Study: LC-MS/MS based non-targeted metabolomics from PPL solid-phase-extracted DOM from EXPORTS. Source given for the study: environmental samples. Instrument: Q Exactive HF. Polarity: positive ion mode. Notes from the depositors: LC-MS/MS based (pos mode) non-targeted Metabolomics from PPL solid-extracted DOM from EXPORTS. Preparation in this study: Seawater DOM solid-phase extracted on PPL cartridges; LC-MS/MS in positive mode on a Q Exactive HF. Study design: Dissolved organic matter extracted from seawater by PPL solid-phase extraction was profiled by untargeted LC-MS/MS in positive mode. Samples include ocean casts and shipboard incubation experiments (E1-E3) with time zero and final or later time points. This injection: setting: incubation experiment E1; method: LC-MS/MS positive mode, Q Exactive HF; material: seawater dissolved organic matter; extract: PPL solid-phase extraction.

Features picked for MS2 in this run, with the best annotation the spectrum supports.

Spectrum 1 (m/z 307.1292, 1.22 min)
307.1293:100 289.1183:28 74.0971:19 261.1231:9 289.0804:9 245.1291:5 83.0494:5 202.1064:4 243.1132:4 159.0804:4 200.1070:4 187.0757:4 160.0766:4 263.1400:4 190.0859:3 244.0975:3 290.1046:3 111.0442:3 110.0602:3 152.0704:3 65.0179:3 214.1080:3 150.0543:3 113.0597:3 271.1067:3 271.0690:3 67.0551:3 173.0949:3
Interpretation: Composition C15H19N2O5+; not identified further.
Peak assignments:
- 307.1293: precursor
- 289.1183: C15H17N2O4+ (loss of H2O)
- 263.1400: C14H19N2O3+ (loss of CO2)
- 245.1291: C14H17N2O2+ (loss of CH2O3)
- 244.0975: C14H14NO3+ (loss of CH5NO2)
- 243.1132: C14H15N2O2+ (loss of CH2O2 + H2O)
- 214.1080: C10H16NO4+ (loss of C5H3NO)
- 200.1070: C13H14NO+
- 190.0859: C11H12NO2+
- 187.0757: C12H11O2+
- 160.0766: C10H10NO+
- 159.0804: C11H11O+
- 152.0704: C8H10NO2+
- 113.0597: C6H9O2+
- 111.0442: C6H7O2+
- 110.0602: C6H8NO+
- 83.0494: C5H7O+
- 74.0971: C4H12N+
- 67.0551: C5H7+

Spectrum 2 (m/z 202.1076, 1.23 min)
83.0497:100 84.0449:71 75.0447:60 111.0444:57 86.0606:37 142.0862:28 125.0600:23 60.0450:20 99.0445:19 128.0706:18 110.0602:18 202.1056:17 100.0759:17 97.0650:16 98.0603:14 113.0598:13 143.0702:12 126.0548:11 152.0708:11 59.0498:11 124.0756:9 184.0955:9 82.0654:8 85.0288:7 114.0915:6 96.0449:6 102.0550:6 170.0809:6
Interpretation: Composition C9H16NO4+; not identified further.
Peak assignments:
- 170.0809: C8H12NO3+ (loss of CH4O)
- 152.0708: C8H10NO2+ (loss of CH6O2)
- 143.0702: C7H11O3+ (loss of C2H5NO)
- 142.0862: C7H12NO2+ (loss of C2H4O2)
- 128.0706: C6H10NO2+ (loss of C3H6O2)
- 126.0548: C6H8NO2+ (loss of C3H8O2)
- 125.0600: C7H9O2+ (loss of C2H7NO2)
- 124.0756: C7H10NO+ (loss of C2H6O3)
- 114.0915: C6H12NO+ (loss of C3H4O3)
- 113.0598: C6H9O2+ (loss of C3H7NO2)
- 111.0444: C6H7O2+ (loss of C3H9NO2)
- 110.0602: C6H8NO+ (loss of C3H8O3)
- 102.0550: C4H8NO2+
- 100.0759: C5H10NO+
- 99.0445: C5H7O2+
- 98.0603: C5H8NO+
- 97.0650: C6H9O+
- 96.0449: C5H6NO+
- 86.0606: C4H8NO+
- 85.0288: C4H5O2+
- 84.0449: C4H6NO+
- 83.0497: C5H7O+
- 82.0654: C5H8N+
- 75.0447: C3H7O2+
- 60.0450: C2H6NO+
- 59.0498: C3H7O+

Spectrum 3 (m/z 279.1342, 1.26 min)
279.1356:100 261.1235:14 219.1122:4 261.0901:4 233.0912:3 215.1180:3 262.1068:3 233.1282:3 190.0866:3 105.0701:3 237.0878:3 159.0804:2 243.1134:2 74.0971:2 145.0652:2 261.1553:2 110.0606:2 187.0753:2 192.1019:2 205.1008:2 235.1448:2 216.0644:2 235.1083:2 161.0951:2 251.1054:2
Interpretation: Tentative composition C14H19N2O4+.
Peak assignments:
- 279.1356: precursor
- 261.1235: C14H17N2O3+ (loss of H2O)
- 243.1134: C14H15N2O2+ (loss of 2 H2O)
- 237.0878: C11H13N2O4+ (loss of C3H6)
- 235.1448: C13H19N2O2+ (loss of CO2)
- 235.1083: C12H15N2O3+ (loss of C2H4O)
- 233.1282: C13H17N2O2+ (loss of CH2O2)
- 215.1180: C13H15N2O+ (loss of CH2O2 + H2O)
- 192.1019: C11H14NO2+ (loss of C3H5NO2)
- 190.0866: C11H12NO2+ (loss of C3H7NO2)
- 187.0753: C12H11O2+ (loss of C2H8N2O2)
- 159.0804: C11H11O+
- 145.0652: C10H9O+
- 110.0606: C6H8NO+
- 105.0701: C8H9+
- 74.0971: C4H12N+

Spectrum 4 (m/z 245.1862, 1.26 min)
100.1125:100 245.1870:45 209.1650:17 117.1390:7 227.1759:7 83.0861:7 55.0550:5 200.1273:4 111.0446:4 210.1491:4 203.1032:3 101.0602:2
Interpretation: Likely formula C12H24N2O3 ([M+H]+, ion C12H25N2O3+).
Peak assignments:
- 245.1870: precursor
- 227.1759: C12H23N2O2+ (loss of H2O)
- 209.1650: C12H21N2O+ (loss of 2 H2O)
- 117.1390: C6H17N2+
- 100.1125: C6H14N+
- 83.0861: C6H11+
- 55.0550: C4H7+
Ranked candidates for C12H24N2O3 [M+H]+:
- 6-(6-aminohexylamino)-6-oxohexanoic acid, NCCCCCCNC(=O)CCCCC(=O)O (in silico): 22%
- not listed: 78%

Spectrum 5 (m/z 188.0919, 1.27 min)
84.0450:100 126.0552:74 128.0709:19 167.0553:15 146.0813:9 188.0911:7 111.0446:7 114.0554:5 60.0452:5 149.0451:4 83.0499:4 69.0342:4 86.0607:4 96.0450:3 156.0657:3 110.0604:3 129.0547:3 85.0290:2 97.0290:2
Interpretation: Composition C8H14NO4+; not identified further.
Peak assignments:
- 188.0911: precursor
- 146.0813: C6H12NO3+ (loss of C2H2O)
- 128.0709: C6H10NO2+ (loss of C2H4O2)
- 126.0552: C6H8NO2+ (loss of C2H6O2)
- 114.0554: C5H8NO2+ (loss of C3H6O2)
- 111.0446: C6H7O2+ (loss of C2H7NO2)
- 86.0607: C4H8NO+
- 84.0450: C4H6NO+
- 83.0499: C5H7O+
- 69.0342: C4H5O+
- 60.0452: C2H6NO+

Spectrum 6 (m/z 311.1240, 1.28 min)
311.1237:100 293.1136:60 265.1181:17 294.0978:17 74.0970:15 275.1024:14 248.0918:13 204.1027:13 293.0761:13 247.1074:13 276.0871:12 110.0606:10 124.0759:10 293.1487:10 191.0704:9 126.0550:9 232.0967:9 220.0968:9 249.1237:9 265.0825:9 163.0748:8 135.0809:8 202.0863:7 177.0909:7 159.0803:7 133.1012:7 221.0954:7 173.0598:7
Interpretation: Likely formula C14H18N2O6 ([M+H]+, ion C14H19N2O6+).
Peak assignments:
- 311.1237: precursor
- 294.0978: C14H16NO6+ (loss of NH3)
- 293.1136: C14H17N2O5+ (loss of H2O)
- 276.0871: C14H14NO5+ (loss of H2O + NH3)
- 265.0825: C12H13N2O5+ (loss of C2H6O)
- 249.1237: C13H17N2O3+ (loss of CH2O3)
- 248.0918: C13H14NO4+ (loss of CH5NO2)
- 232.0967: C13H14NO3+ (loss of CH5NO3)
- 220.0968: C12H14NO3+ (loss of C2H5NO3)
- 204.1027: C12H14NO2+
- 202.0863: C12H12NO2+
- 191.0704: C11H11O3+
- 177.0909: C11H13O2+
- 173.0598: C11H9O2+
- 159.0803: C11H11O+
- 135.0809: C9H11O+
- 133.1012: C10H13+
- 126.0550: C6H8NO2+
- 124.0759: C7H10NO+
- 110.0606: C6H8NO+
- 74.0970: C4H12N+

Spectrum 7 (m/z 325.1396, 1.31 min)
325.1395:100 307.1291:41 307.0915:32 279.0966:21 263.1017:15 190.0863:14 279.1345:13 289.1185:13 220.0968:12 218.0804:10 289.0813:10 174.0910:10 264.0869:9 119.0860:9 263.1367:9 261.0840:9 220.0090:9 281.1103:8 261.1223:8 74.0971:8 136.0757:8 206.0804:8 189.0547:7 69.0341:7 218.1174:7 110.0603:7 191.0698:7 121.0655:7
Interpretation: Composition C15H21N2O6+; not identified further.
Peak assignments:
- 325.1395: precursor
- 307.1291: C15H19N2O5+ (loss of H2O)
- 289.1185: C15H17N2O4+ (loss of 2 H2O)
- 279.1345: C14H19N2O4+ (loss of CH2O2)
- 264.0869: C13H14NO5+ (loss of C2H7NO)
- 220.0968: C12H14NO3+
- 218.1174: C13H16NO2+
- 190.0863: C11H12NO2+
- 189.0547: C11H9O3+
- 174.0910: C11H12NO+
- 136.0757: C8H10NO+
- 121.0655: C8H9O+
- 119.0860: C9H11+
- 110.0603: C6H8NO+
- 74.0971: C4H12N+
- 69.0341: C4H5O+
Ranked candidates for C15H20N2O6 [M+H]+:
- CCOC(=O)N(C)CCc1cc2c(c(OC)c1C=NO)OCO2: 14%
- CC(C)(C)c1cc(N(CCC(=O)O)C(N)=O)cc(C(=O)O)c1O: 5%
- Quinoxalinedione + 2Methyl +, Cc1cc2[nH]c(=O)c(=O)n(CC(O)C(O)C(O)CO)c2cc1C: 4%
- not listed: 77%

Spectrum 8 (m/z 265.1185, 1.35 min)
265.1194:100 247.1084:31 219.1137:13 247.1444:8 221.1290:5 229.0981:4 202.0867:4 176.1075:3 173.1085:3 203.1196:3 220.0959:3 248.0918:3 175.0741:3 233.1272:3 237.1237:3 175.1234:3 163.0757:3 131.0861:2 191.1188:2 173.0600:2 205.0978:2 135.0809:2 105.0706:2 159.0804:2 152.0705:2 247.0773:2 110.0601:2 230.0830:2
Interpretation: Composition C13H17N2O4+; not identified further.
Peak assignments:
- 265.1194: precursor
- 248.0918: C13H14NO4+ (loss of NH3)
- 247.1084: C13H15N2O3+ (loss of H2O)
- 237.1237: C12H17N2O3+ (loss of CO)
- 229.0981: C13H13N2O2+ (loss of 2 H2O)
- 221.1290: C12H17N2O2+ (loss of CO2)
- 219.1137: C12H15N2O2+ (loss of CH2O2)
- 205.0978: C11H13N2O2+ (loss of C2H4O2)
- 202.0867: C12H12NO2+ (loss of CH5NO2)
- 191.1188: C11H15N2O+ (loss of C2H2O3)
- 176.1075: C11H14NO+ (loss of C2H3NO3)
- 175.1234: C11H15N2+ (loss of C2H2O4)
- 173.1085: C11H13N2+ (loss of C2H4O4)
- 173.0600: C11H9O2+ (loss of C2H8N2O2)
- 163.0757: C10H11O2+
- 159.0804: C11H11O+
- 152.0705: C8H10NO2+
- 135.0809: C9H11O+
- 131.0861: C10H11+
- 110.0601: C6H8NO+
- 105.0706: C8H9+

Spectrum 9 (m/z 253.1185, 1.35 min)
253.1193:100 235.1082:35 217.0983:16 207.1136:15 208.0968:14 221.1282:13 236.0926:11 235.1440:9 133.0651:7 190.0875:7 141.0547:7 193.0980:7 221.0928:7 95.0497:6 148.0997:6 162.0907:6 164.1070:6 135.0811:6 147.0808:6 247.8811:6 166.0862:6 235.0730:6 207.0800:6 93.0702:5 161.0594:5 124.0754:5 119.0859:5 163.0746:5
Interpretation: Likely formula C12H16N2O4 ([M+H]+, ion C12H17N2O4+).
Peak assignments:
- 253.1193: precursor
- 236.0926: C12H14NO4+ (loss of NH3)
- 235.1082: C12H15N2O3+ (loss of H2O)
- 221.0928: C11H13N2O3+ (loss of CH4O)
- 217.0983: C12H13N2O2+ (loss of 2 H2O)
- 208.0968: C11H14NO3+ (loss of CH3NO)
- 207.1136: C11H15N2O2+ (loss of CH2O2)
- 193.0980: C10H13N2O2+ (loss of C2H4O2)
- 190.0875: C11H12NO2+ (loss of CH5NO2)
- 166.0862: C9H12NO2+ (loss of C3H5NO2)
- 164.1070: C10H14NO+ (loss of C2H3NO3)
- 161.0594: C10H9O2+ (loss of C2H8N2O2)
- 148.0997: C9H12N2+•
- 147.0808: C10H11O+
- 141.0547: C7H9O3+
- 135.0811: C9H11O+
- 133.0651: C9H9O+
- 124.0754: C7H10NO+
- 119.0859: C9H11+
- 95.0497: C6H7O+
- 93.0702: C7H9+

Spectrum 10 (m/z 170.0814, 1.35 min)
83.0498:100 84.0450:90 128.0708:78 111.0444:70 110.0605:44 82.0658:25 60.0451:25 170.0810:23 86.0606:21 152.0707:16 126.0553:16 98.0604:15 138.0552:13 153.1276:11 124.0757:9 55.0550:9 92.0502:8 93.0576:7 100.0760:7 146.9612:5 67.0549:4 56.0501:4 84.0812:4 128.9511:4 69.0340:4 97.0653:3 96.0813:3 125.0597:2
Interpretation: Composition C8H12NO3+; not identified further. May be an in-source fragment.
Peak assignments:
- 170.0810: precursor
- 152.0707: C8H10NO2+ (loss of H2O)
- 138.0552: C7H8NO2+ (loss of CH4O)
- 128.0708: C6H10NO2+ (loss of C2H2O)
- 126.0553: C6H8NO2+ (loss of C2H4O)
- 124.0757: C7H10NO+ (loss of CH2O2)
- 111.0444: C6H7O2+ (loss of C2H5NO)
- 110.0605: C6H8NO+ (loss of C2H4O2)
- 100.0760: C5H10NO+ (loss of C3H2O2)
- 98.0604: C5H8NO+ (loss of C3H4O2)
- 92.0502: C6H6N+ (loss of C2H6O3)
- 86.0606: C4H8NO+ (loss of C4H4O2)
- 84.0450: C4H6NO+ (loss of C4H6O2)
- 83.0498: C5H7O+ (loss of C3H5NO2)
- 82.0658: C5H8N+ (loss of C3H4O3)
- 67.0549: C5H7+
- 60.0451: C2H6NO+
- 55.0550: C4H7+

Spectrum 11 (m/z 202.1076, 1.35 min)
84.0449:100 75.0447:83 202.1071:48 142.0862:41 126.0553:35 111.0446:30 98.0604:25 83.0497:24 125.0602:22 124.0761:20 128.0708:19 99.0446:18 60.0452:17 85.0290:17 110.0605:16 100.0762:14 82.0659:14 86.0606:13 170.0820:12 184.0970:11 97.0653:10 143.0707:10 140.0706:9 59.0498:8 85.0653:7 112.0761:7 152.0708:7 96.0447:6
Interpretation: Composition C9H16NO4+; not identified further.
Peak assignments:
- 202.1071: precursor
- 184.0970: C9H14NO3+ (loss of H2O)
- 170.0820: C8H12NO3+ (loss of CH4O)
- 152.0708: C8H10NO2+ (loss of CH6O2)
- 143.0707: C7H11O3+ (loss of C2H5NO)
- 142.0862: C7H12NO2+ (loss of C2H4O2)
- 140.0706: C7H10NO2+ (loss of C2H6O2)
- 128.0708: C6H10NO2+ (loss of C3H6O2)
- 126.0553: C6H8NO2+ (loss of C3H8O2)
- 125.0602: C7H9O2+ (loss of C2H7NO2)
- 124.0761: C7H10NO+ (loss of C2H6O3)
- 112.0761: C6H10NO+ (loss of C3H6O3)
- 111.0446: C6H7O2+ (loss of C3H9NO2)
- 110.0605: C6H8NO+ (loss of C3H8O3)
- 100.0762: C5H10NO+
- 99.0446: C5H7O2+
- 98.0604: C5H8NO+
- 97.0653: C6H9O+
- 96.0447: C5H6NO+
- 86.0606: C4H8NO+
- 85.0653: C5H9O+
- 85.0290: C4H5O2+
- 84.0449: C4H6NO+
- 83.0497: C5H7O+
- 82.0659: C5H8N+
- 75.0447: C3H7O2+
- 60.0452: C2H6NO+
- 59.0498: C3H7O+

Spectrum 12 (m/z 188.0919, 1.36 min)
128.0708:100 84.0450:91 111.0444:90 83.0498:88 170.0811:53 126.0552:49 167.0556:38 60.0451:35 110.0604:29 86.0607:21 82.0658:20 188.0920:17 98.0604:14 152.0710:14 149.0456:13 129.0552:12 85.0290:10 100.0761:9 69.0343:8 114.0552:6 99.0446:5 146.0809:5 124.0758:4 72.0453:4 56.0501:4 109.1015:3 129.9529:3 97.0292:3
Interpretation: Composition C8H14NO4+; not identified further.
Peak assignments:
- 188.0920: precursor
- 170.0811: C8H12NO3+ (loss of H2O)
- 152.0710: C8H10NO2+ (loss of 2 H2O)
- 146.0809: C6H12NO3+ (loss of C2H2O)
- 129.0552: C6H9O3+ (loss of C2H5NO)
- 128.0708: C6H10NO2+ (loss of C2H4O2)
- 126.0552: C6H8NO2+ (loss of C2H6O2)
- 124.0758: C7H10NO+ (loss of CH2O2 + H2O)
- 114.0552: C5H8NO2+ (loss of C3H6O2)
- 111.0444: C6H7O2+ (loss of C2H7NO2)
- 110.0604: C6H8NO+ (loss of C2H6O3)
- 100.0761: C5H10NO+ (loss of C3H4O3)
- 99.0446: C5H7O2+ (loss of C3H7NO2)
- 98.0604: C5H8NO+ (loss of C3H6O3)
- 86.0607: C4H8NO+
- 85.0290: C4H5O2+
- 84.0450: C4H6NO+
- 83.0498: C5H7O+
- 82.0658: C5H8N+
- 72.0453: C3H6NO+
- 69.0343: C4H5O+
- 60.0451: C2H6NO+

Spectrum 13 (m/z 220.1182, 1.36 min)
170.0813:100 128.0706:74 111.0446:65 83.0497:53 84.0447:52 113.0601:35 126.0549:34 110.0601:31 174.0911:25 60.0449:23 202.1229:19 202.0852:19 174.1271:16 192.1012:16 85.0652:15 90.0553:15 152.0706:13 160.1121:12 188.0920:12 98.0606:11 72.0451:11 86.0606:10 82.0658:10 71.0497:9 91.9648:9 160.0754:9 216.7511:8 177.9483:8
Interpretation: Likely formula C9H17NO5 ([M+H]+, ion C9H18NO5+).
Peak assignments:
- 188.0920: C8H14NO4+ (loss of CH4O)
- 170.0813: C8H12NO3+ (loss of CH6O2)
- 152.0706: C8H10NO2+ (loss of CH8O3)
- 128.0706: C6H10NO2+ (loss of C3H8O3)
- 126.0549: C6H8NO2+ (loss of C3H10O3)
- 113.0601: C6H9O2+
- 111.0446: C6H7O2+
- 110.0601: C6H8NO+
- 98.0606: C5H8NO+
- 90.0553: C3H8NO2+
- 86.0606: C4H8NO+
- 85.0652: C5H9O+
- 84.0447: C4H6NO+
- 83.0497: C5H7O+
- 82.0658: C5H8N+
- 72.0451: C3H6NO+
- 71.0497: C4H7O+
- 60.0449: C2H6NO+

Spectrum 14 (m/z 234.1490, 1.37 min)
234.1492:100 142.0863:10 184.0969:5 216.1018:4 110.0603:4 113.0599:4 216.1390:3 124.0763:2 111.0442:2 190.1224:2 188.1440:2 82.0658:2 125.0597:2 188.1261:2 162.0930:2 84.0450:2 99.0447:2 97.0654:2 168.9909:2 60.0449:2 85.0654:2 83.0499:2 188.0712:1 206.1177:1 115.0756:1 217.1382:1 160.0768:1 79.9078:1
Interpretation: Composition C14H20NO2+; not identified further.
Peak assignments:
- 234.1492: precursor
- 216.1390: C14H18NO+ (loss of H2O)
- 206.1177: C12H16NO2+ (loss of C2H4)
- 190.1224: C12H16NO+ (loss of C2H4O)
- 188.1440: C13H18N+ (loss of CH2O2)
- 160.0768: C10H10NO+ (loss of C4H10O)
- 142.0863: C7H12NO2+ (loss of C7H8)
- 125.0597: C7H9O2+
- 124.0763: C7H10NO+
- 115.0756: C6H11O2+
- 113.0599: C6H9O2+
- 111.0442: C6H7O2+
- 110.0603: C6H8NO+
- 99.0447: C5H7O2+
- 97.0654: C6H9O+
- 85.0654: C5H9O+
- 84.0450: C4H6NO+
- 83.0499: C5H7O+
- 82.0658: C5H8N+
- 60.0449: C2H6NO+

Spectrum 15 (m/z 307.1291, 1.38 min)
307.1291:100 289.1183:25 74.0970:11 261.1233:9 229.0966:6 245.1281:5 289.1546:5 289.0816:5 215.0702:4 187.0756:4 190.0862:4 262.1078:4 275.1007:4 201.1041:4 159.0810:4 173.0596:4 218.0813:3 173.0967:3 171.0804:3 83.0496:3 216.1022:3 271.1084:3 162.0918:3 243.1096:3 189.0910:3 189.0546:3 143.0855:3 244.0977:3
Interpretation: Composition C15H19N2O5+; not identified further.
Peak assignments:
- 307.1291: precursor
- 289.1183: C15H17N2O4+ (loss of H2O)
- 271.1084: C15H15N2O3+ (loss of 2 H2O)
- 262.1078: C14H16NO4+ (loss of CH3NO)
- 261.1233: C14H17N2O3+ (loss of CH2O2)
- 244.0977: C14H14NO3+ (loss of CH5NO2)
- 218.0813: C12H12NO3+ (loss of C3H7NO2)
- 216.1022: C13H14NO2+ (loss of C2H5NO3)
- 215.0702: C13H11O3+ (loss of C2H8N2O2)
- 190.0862: C11H12NO2+
- 189.0910: C12H13O2+
- 189.0546: C11H9O3+
- 187.0756: C12H11O2+
- 173.0967: C12H13O+
- 173.0596: C11H9O2+
- 171.0804: C12H11O+
- 162.0918: C10H12NO+
- 159.0810: C11H11O+
- 143.0855: C11H11+
- 83.0496: C5H7O+
- 74.0970: C4H12N+
Ranked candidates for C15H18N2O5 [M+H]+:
- COC1=C(C)C(=O)C2=C(C1=O)C1CN(C)C(=O)C(O)(C2)N1C: 5%
- COC1=C(C)C(=O)C2=C(C1=O)C1CN(C)C(=O)C(C2O)N1C: 5%
- not listed: 90%

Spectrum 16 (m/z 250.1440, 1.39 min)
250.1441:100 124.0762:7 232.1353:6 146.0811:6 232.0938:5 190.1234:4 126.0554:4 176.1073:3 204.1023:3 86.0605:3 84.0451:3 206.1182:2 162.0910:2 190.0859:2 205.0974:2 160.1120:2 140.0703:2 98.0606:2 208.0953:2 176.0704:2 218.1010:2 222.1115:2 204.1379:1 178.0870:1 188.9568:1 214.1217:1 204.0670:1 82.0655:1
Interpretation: Composition C14H20NO3+; not identified further.
Peak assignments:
- 250.1441: precursor
- 206.1182: C12H16NO2+ (loss of C2H4O)
- 204.1023: C12H14NO2+ (loss of C2H6O)
- 190.1234: C12H16NO+ (loss of C2H4O2)
- 190.0859: C11H12NO2+ (loss of C3H8O)
- 178.0870: C10H12NO2+ (loss of C4H8O)
- 176.1073: C11H14NO+ (loss of C3H6O2)
- 176.0704: C10H10NO2+ (loss of C4H10O)
- 162.0910: C10H12NO+ (loss of C4H8O2)
- 160.1120: C11H14N+ (loss of C3H6O3)
- 146.0811: C6H12NO3+
- 140.0703: C7H10NO2+
- 126.0554: C6H8NO2+
- 124.0762: C7H10NO+
- 98.0606: C5H8NO+
- 86.0605: C4H8NO+
- 84.0451: C4H6NO+
- 82.0655: C5H8N+

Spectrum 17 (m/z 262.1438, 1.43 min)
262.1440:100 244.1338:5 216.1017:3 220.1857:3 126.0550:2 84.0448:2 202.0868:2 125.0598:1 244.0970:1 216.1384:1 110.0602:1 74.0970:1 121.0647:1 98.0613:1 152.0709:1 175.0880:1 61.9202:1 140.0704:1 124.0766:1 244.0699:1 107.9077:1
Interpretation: Composition C15H20NO3+; not identified further.
Peak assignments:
- 262.1440: precursor
- 244.1338: C15H18NO2+ (loss of H2O)
- 216.1384: C14H18NO+ (loss of CH2O2)
- 216.1017: C13H14NO2+ (loss of C2H6O)
- 202.0868: C12H12NO2+ (loss of C3H8O)
- 152.0709: C8H10NO2+
- 140.0704: C7H10NO2+
- 126.0550: C6H8NO2+
- 125.0598: C7H9O2+
- 124.0766: C7H10NO+
- 121.0647: C8H9O+
- 110.0602: C6H8NO+
- 98.0613: C5H8NO+
- 84.0448: C4H6NO+
- 74.0970: C4H12N+

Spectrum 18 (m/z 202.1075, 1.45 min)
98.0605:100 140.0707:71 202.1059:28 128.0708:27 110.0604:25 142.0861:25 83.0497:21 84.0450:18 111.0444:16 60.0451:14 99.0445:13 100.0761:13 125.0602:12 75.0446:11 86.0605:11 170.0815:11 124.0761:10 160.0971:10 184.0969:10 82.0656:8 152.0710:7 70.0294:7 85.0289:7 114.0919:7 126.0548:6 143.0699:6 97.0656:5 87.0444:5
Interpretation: Composition C9H16NO4+; not identified further.
Peak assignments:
- 202.1059: precursor
- 184.0969: C9H14NO3+ (loss of H2O)
- 170.0815: C8H12NO3+ (loss of CH4O)
- 160.0971: C7H14NO3+ (loss of C2H2O)
- 152.0710: C8H10NO2+ (loss of CH6O2)
- 143.0699: C7H11O3+ (loss of C2H5NO)
- 142.0861: C7H12NO2+ (loss of C2H4O2)
- 140.0707: C7H10NO2+ (loss of C2H6O2)
- 128.0708: C6H10NO2+ (loss of C3H6O2)
- 126.0548: C6H8NO2+ (loss of C3H8O2)
- 125.0602: C7H9O2+ (loss of C2H7NO2)
- 124.0761: C7H10NO+ (loss of C2H6O3)
- 114.0919: C6H12NO+ (loss of C3H4O3)
- 111.0444: C6H7O2+ (loss of C3H9NO2)
- 110.0604: C6H8NO+ (loss of C3H8O3)
- 100.0761: C5H10NO+
- 99.0445: C5H7O2+
- 98.0605: C5H8NO+
- 97.0656: C6H9O+
- 87.0444: C4H7O2+
- 86.0605: C4H8NO+
- 85.0289: C4H5O2+
- 84.0450: C4H6NO+
- 83.0497: C5H7O+
- 82.0656: C5H8N+
- 75.0446: C3H7O2+
- 70.0294: C3H4NO+
- 60.0451: C2H6NO+

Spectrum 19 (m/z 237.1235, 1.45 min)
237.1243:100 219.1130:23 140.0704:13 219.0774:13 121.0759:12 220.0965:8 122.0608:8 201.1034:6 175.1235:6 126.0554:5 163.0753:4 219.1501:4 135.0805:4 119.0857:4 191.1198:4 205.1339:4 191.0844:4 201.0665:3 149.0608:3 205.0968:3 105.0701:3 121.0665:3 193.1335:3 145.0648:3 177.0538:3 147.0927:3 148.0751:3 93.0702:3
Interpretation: Composition C12H17N2O3+; not identified further.
Peak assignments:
- 237.1243: precursor
- 219.1130: C12H15N2O2+ (loss of H2O)
- 205.0968: C11H13N2O2+ (loss of CH4O)
- 201.1034: C12H13N2O+ (loss of 2 H2O)
- 193.1335: C11H17N2O+ (loss of CO2)
- 175.1235: C11H15N2+ (loss of CH2O3)
- 163.0753: C10H11O2+ (loss of C2H6N2O)
- 149.0608: C9H9O2+ (loss of C3H8N2O)
- 147.0927: C9H11N2+ (loss of C3H6O3)
- 145.0648: C10H9O+ (loss of C2H8N2O2)
- 140.0704: C7H10NO2+ (loss of C5H7NO)
- 135.0805: C9H11O+
- 126.0554: C6H8NO2+
- 122.0608: C7H8NO+
- 121.0759: C7H9N2+
- 119.0857: C9H11+
- 105.0701: C8H9+
- 93.0702: C7H9+

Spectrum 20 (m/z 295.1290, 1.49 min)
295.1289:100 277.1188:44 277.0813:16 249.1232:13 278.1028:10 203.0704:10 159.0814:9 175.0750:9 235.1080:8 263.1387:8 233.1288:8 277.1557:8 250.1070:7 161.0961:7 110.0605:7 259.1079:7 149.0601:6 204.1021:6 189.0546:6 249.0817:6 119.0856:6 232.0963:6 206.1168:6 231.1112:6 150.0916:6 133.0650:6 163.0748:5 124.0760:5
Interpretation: Composition C14H19N2O5+; not identified further.
Peak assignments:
- 295.1289: precursor
- 278.1028: C14H16NO5+ (loss of NH3)
- 277.1188: C14H17N2O4+ (loss of H2O)
- 259.1079: C14H15N2O3+ (loss of 2 H2O)
- 249.1232: C13H17N2O3+ (loss of CH2O2)
- 235.1080: C12H15N2O3+ (loss of C2H4O2)
- 233.1288: C13H17N2O2+ (loss of CH2O3)
- 204.1021: C12H14NO2+ (loss of C2H5NO3)
- 203.0704: C12H11O3+ (loss of C2H8N2O2)
- 189.0546: C11H9O3+
- 175.0750: C11H11O2+
- 161.0961: C11H13O+
- 159.0814: C11H11O+
- 150.0916: C9H12NO+
- 149.0601: C9H9O2+
- 133.0650: C9H9O+
- 124.0760: C7H10NO+
- 119.0856: C9H11+
- 110.0605: C6H8NO+

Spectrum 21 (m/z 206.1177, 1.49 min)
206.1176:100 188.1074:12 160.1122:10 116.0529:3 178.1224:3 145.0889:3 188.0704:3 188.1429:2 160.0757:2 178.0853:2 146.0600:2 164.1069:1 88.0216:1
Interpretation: Composition C12H16NO2+; not identified further.
Peak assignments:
- 206.1176: precursor
- 188.1074: C12H14NO+ (loss of H2O)
- 178.1224: C11H16NO+ (loss of CO)
- 164.1069: C10H14NO+ (loss of C2H2O)
- 160.1122: C11H14N+ (loss of CH2O2)
- 160.0757: C10H10NO+ (loss of C2H6O)
- 146.0600: C9H8NO+ (loss of C3H8O)
- 145.0889: C10H11N+•

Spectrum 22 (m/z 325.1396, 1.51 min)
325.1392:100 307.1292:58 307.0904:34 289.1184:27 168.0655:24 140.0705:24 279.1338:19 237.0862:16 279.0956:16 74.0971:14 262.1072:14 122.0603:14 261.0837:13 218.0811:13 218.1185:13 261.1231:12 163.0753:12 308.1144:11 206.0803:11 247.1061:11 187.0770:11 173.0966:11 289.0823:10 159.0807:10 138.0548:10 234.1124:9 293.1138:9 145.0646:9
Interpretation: Composition C15H21N2O6+; not identified further.
Peak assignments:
- 325.1392: precursor
- 308.1144: C15H18NO6+ (loss of NH3)
- 307.1292: C15H19N2O5+ (loss of H2O)
- 293.1138: C14H17N2O5+ (loss of CH4O)
- 289.1184: C15H17N2O4+ (loss of 2 H2O)
- 262.1072: C14H16NO4+ (loss of CH5NO2)
- 234.1124: C13H16NO3+ (loss of C2H5NO3)
- 218.1185: C13H16NO2+
- 218.0811: C12H12NO3+
- 173.0966: C12H13O+
- 168.0655: C8H10NO3+
- 163.0753: C10H11O2+
- 159.0807: C11H11O+
- 145.0646: C10H9O+
- 140.0705: C7H10NO2+
- 138.0548: C7H8NO2+
- 122.0603: C7H8NO+
- 74.0971: C4H12N+
